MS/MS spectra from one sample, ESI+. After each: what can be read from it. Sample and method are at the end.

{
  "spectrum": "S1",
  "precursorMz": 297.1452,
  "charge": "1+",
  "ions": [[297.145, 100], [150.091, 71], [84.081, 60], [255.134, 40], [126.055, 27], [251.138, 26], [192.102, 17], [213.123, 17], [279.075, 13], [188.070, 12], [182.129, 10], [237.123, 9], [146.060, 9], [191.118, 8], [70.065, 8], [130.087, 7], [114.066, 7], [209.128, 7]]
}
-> Likely formula C14H20N2O5 ([M+H]+, ion C14H21N2O5+). (p = 0.77). RT = 3.8 min.
Assigned peaks: 70.065: C4H8N+ | 84.081: C5H10N+ | 126.055: C6H8NO2+ | 130.087: C6H12NO2+ | 146.060: C9H8NO+ | 150.091: C9H12NO+ | 188.070: C11H10NO2+ | 191.118: C11H15N2O+ | 192.102: C11H14NO2+ | 209.128: C11H17N2O2+ loss of C3H4O3 | 213.123: C10H17N2O3+ loss of C4H4O2 | 237.123: C12H17N2O3+ loss of C2H4O2 | 255.134: C12H19N2O4+ loss of C2H2O | 297.145: C14H21N2O5+ (precursor)

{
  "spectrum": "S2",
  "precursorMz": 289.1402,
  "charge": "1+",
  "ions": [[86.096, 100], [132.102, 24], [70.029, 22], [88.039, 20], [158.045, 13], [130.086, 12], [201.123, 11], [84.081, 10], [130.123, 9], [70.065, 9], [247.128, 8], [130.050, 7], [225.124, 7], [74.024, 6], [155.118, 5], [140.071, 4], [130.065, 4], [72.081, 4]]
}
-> Likely formula C12H20N2O6 ([M+H]+, ion C12H21N2O6+). Class: Carboxylic acids and derivatives. (p = 0.96). RT = 3.8 min.
Assigned peaks: 70.029: C3H4NO+ | 70.065: C4H8N+ | 74.024: C2H4NO2+ | 84.081: C5H10N+ | 86.096: C5H12N+ | 88.039: C3H6NO2+ | 130.050: C5H8NO3+ | 130.065: C9H8N+ | 130.086: C6H12NO2+ | 130.123: C7H16NO+ | 132.102: C6H14NO2+ | 140.071: C7H10NO2+ | 155.118: C8H15N2O+ | 158.045: C6H8NO4+ | 201.123: C9H17N2O3+ loss of C3H4O3 | 225.124: C11H17N2O3+ loss of CH2O2 + H2O | 247.128: C10H19N2O5+ loss of C2H2O

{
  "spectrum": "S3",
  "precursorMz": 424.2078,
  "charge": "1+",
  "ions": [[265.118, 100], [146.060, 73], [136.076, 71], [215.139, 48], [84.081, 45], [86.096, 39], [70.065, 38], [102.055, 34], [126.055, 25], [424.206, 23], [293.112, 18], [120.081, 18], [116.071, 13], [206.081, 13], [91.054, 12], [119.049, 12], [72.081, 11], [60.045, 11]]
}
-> Likely formula C20H29N3O7 ([M+H]+, ion C20H30N3O7+). (p = 0.99). RT = 3.8 min.
Assigned peaks: 60.045: C2H6NO+ | 70.065: C4H8N+ | 72.081: C4H10N+ | 84.081: C5H10N+ | 86.096: C5H12N+ | 91.054: C7H7+ | 102.055: C4H8NO2+ | 116.071: C5H10NO2+ | 119.049: C8H7O+ | 120.081: C8H10N+ | 126.055: C6H8NO2+ | 136.076: C8H10NO+ | 146.060: C9H8NO+ | 206.081: C11H12NO3+ | 215.139: C10H19N2O3+ | 265.118: C13H17N2O4+ | 293.112: C14H17N2O5+ | 424.206: C20H30N3O7+ (precursor)

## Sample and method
Organism or sample type: Mus musculus
Instrument: Q Exactive
Run details: strain: C57BL/6J; material: feces; method: Q Exactive
Study: Hyperglycemic Gut Antibiotic Resilience
